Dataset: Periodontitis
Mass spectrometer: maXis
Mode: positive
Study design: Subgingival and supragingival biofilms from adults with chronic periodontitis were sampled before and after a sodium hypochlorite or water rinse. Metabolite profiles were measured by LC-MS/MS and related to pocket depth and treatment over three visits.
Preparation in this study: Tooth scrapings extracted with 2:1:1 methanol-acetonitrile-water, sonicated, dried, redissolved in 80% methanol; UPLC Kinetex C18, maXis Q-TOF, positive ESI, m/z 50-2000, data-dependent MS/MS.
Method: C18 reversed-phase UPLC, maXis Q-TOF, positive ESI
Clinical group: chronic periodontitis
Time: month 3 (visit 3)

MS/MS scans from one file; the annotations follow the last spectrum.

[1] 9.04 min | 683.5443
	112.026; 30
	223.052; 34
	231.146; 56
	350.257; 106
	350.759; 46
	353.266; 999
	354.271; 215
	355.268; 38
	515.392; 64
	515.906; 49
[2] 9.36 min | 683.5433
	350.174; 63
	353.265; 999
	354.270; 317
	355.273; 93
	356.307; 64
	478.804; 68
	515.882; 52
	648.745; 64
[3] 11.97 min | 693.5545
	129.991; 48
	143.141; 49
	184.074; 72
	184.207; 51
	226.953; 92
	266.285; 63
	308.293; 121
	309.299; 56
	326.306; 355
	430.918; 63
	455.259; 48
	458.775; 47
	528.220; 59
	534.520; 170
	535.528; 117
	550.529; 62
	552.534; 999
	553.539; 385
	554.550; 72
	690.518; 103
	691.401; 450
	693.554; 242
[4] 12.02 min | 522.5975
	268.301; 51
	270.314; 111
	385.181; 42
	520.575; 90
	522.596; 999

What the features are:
1 (683.5443): The ion is C38H76NaO8+.
2 (683.5433): The ion is C38H76NaO8+.
3 (693.5545): The ion is C37H78N2O7P+.
Peak assignments: 184.074 C5H15NO4P+; 184.207 C12H26N+; 266.285 C18H36N+; 308.293 C20H38NO+; 326.306 C20H40NO2+; 552.534 C35H70NO3+; 693.554 precursor
4 (522.5975): The ion is C36H76N+. Likely class: Organonitrogen compounds.
Peak assignments: 268.301 C18H38N+; 270.314 C18H40N+; 522.596 precursor
